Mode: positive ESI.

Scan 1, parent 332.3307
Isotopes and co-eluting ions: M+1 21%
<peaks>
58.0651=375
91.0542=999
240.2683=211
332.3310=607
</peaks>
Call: [M]+ of C23H42N: Benzyl-dimethyl-tetradecylammonium, CCCCCCCCCCCCCC[N+](C)(C)Cc1ccccc1, or an isomer much like it. Likely class: Benzene and substituted derivatives. RT = 9.7 min CE 50.
Candidates for C23H42N [M]+, with the chance of each: Benzyl-dimethyl-tetradecylammonium, CCCCCCCCCCCCCC[N+](C)(C)Cc1ccccc1 0.97; not listed 0.03

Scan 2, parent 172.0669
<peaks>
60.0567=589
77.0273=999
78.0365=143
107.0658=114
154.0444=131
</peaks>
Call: No annotation. RT = 9.7 min CE 50.

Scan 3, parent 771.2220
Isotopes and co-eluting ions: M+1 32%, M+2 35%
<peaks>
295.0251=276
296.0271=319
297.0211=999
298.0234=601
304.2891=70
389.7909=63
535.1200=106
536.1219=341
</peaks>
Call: No confident match or formula. RT = 9.7 min CE 50.

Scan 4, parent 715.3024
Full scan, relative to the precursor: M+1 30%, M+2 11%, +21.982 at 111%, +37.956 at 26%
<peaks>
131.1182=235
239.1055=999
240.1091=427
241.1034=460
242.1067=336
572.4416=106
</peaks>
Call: Not annotated. RT = 9.7 min CE 50.

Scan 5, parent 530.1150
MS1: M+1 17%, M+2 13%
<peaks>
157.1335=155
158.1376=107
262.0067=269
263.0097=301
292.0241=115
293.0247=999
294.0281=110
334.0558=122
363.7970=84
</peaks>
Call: Unassigned. RT = 9.7 min CE 50.

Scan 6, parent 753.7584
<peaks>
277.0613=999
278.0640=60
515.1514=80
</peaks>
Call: Unknown. RT = 9.7 min CE 50.

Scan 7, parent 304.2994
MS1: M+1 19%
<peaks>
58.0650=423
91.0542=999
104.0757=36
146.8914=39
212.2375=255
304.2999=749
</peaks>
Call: Composition C21H38N+; not identified further. RT = 9.7 min CE 50.

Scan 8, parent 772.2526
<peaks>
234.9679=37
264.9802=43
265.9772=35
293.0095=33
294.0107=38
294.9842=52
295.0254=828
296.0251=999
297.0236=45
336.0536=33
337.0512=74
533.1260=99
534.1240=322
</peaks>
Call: No confident match or formula. RT = 9.7 min CE 50.

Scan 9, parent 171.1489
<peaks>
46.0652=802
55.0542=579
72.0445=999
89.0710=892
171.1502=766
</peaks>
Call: 3-Cyclohexyl-1,1-dimethylurea, CN(C)C(=O)NC1CCCCC1; C9H18N2O, [M+H]+. No standard was run. RT = 9.7 min CE 50.
Candidates for C9H18N2O [M+H]+, with the chance of each: 3-Cyclohexyl-1,1-dimethylurea, CN(C)C(=O)NC1CCCCC1 0.92; not listed 0.08

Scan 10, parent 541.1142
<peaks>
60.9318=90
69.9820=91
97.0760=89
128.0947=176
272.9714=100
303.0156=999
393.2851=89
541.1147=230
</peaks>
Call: Unknown. RT = 9.7 min CE 50.

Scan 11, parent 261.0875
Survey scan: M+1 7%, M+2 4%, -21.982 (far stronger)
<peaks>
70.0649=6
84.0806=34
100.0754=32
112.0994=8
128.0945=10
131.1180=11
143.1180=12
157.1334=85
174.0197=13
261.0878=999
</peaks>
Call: 4-(2-Hydroxyethyl)-1-piperazineethanesulfonic acid, O=S(=O)(O)CCN1CCN(CCO)CC1; C8H18N2O4S, [M+Na]+. No standard was run. RT = 9.7 min CE 50.
Candidates for C8H18N2O4S [M+Na]+, with the chance of each: 4-(2-Hydroxyethyl)-1-piperazineethanesulfonic acid, O=S(=O)(O)CCN1CCN(CCO)CC1 0.98; not listed 0.02

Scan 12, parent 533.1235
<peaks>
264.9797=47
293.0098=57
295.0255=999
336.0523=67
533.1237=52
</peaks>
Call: No annotation. RT = 9.7 min CE 50.

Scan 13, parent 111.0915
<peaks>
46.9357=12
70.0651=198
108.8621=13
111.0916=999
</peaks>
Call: Composition C6H11N2+; not identified further. RT = 9.7 min CE 50.

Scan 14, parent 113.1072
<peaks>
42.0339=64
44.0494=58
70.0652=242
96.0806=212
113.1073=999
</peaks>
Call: Composition C6H13N2+; not identified further. RT = 9.7 min CE 50.
Candidates for C6H12N2 [M+H]+, with the chance of each: 2,4,5-trimethyl-2,3-dihydro-1H-imidazole, CC1=C(C)NC(C)N1 0.06; 5,6-dimethyl-1,2,3,6-tetrahydropyrazine, CC1=NCCNC1C 0.06; 1,2,3,6,7,8-hexahydro-1,4-diazocine, C1=NCCNCCC1 0.06; 1-[(2R)-pyrrolidin-2-yl]ethanimine, CC(=N)C1CCCN1 0.03; not listed 0.79

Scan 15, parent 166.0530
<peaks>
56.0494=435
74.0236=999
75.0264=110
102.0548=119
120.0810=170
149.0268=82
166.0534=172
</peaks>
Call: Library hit: Methionine sulfoxide; C5H11NO3S; [M+H]+; CS(=O)CCC(N)C(=O)O. RT = 9.7 min CE 50.

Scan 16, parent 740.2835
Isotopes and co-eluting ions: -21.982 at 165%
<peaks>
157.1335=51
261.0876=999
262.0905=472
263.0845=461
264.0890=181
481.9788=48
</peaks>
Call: Unassigned. RT = 9.7 min CE 50.

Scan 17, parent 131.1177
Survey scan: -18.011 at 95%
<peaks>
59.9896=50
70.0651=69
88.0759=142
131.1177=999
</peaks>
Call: Composition C6H15N2O+; not identified further. Possibly formed in the source. RT = 9.7 min CE 50.

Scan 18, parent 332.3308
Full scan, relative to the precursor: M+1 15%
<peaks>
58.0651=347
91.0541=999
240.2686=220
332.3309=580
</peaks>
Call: [M]+ of C23H42N: Benzyl-dimethyl-tetradecylammonium, CCCCCCCCCCCCCC[N+](C)(C)Cc1ccccc1, or an isomer much like it. Likely class: Benzene and substituted derivatives. RT = 9.7 min CE 50.
Candidates for C23H42N [M]+, with the chance of each: Benzyl-dimethyl-tetradecylammonium, CCCCCCCCCCCCCC[N+](C)(C)Cc1ccccc1 0.97; not listed 0.03

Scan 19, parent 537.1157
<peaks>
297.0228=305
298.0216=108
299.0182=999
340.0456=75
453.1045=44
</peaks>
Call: Unassigned. RT = 9.7 min CE 50.

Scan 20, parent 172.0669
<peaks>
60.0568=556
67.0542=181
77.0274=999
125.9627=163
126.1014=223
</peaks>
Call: Unknown. RT = 9.7 min CE 50.

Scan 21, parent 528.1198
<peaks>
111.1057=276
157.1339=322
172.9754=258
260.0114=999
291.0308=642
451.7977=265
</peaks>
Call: No annotation. RT = 9.7 min CE 50.

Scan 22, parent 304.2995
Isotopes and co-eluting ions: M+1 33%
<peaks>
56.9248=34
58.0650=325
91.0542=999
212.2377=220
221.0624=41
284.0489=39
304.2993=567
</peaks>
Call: Composition C21H38N+; not identified further. RT = 9.7 min CE 50.

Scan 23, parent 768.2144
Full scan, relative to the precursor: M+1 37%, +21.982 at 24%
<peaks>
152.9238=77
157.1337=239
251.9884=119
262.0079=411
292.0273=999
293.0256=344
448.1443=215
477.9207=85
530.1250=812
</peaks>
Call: Not annotated. RT = 9.7 min CE 50.

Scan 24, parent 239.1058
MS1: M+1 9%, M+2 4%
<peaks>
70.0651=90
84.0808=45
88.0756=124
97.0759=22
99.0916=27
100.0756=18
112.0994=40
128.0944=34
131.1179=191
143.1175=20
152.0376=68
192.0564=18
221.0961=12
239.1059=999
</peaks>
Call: [M+H]+ of 4-(2-Hydroxyethyl)-1-piperazineethanesulfonic acid (C8H18N2O4S); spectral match. O=S(=O)([O-])CCN1CC[NH+](CCO)CC1. RT = 9.8 min CE 50.

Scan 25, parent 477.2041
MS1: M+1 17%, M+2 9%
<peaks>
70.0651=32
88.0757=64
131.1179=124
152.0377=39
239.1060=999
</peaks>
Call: Composition C16H37N4O8S2+; not identified further. Likely class: Diazinanes. RT = 9.8 min CE 50.

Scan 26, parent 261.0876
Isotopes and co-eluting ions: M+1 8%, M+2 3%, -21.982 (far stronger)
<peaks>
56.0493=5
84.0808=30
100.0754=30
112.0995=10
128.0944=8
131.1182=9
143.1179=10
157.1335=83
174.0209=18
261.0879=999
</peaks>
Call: 4-(2-Hydroxyethyl)-1-piperazineethanesulfonic acid, O=S(=O)(O)CCN1CCN(CCO)CC1; C8H18N2O4S, [M+Na]+. No standard was run. Likely class: Diazinanes. RT = 9.8 min CE 50.
Candidates for C8H18N2O4S [M+Na]+, with the chance of each: 4-(2-Hydroxyethyl)-1-piperazineethanesulfonic acid, O=S(=O)(O)CCN1CCN(CCO)CC1 0.98; not listed 0.02

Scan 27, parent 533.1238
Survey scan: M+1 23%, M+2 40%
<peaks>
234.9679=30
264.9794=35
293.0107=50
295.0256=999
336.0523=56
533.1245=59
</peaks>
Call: No annotation. RT = 9.8 min CE 50.

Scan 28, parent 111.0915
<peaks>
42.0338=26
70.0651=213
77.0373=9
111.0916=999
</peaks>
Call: Composition C6H11N2+; not identified further. RT = 9.8 min CE 50.

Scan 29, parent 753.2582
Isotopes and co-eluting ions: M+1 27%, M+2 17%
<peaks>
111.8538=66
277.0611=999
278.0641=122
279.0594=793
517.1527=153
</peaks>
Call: Not annotated. RT = 9.8 min CE 50.

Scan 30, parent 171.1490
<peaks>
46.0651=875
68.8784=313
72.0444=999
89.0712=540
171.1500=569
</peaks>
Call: Ion C9H19N2O+, likely [M+H]+ of C9H18N2O; structure open. RT = 9.8 min CE 50.
Candidates for C9H18N2O [M+H]+, with the chance of each: 3-Cyclohexyl-1,1-dimethylurea, CN(C)C(=O)NC1CCCCC1 0.23; not listed 0.77

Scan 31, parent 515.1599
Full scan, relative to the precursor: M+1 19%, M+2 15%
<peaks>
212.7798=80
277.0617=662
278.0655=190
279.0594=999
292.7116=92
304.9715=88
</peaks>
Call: Composition C16H36KN4O8S2+; not identified further. Another ion of the same compound would help confirm this. RT = 9.8 min CE 50.

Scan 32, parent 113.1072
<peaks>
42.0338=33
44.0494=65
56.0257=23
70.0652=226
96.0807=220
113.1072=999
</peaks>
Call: Composition C6H13N2+; not identified further. RT = 9.8 min CE 50.

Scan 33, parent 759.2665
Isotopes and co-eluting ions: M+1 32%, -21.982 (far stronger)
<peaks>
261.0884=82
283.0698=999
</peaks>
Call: No annotation. RT = 9.8 min CE 50.

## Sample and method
Organism or sample type: Homo sapiens (uninfected)
MS platform: Thermo Orbitrap Exploris 240
Sample: time: 8 h; health: uninfected; material: red blood cells; dose: 41 µM; chromatography: HILIC; Atlantis Premier BEH Z-HILIC (100 x 2.1mm, 1.7um)
Data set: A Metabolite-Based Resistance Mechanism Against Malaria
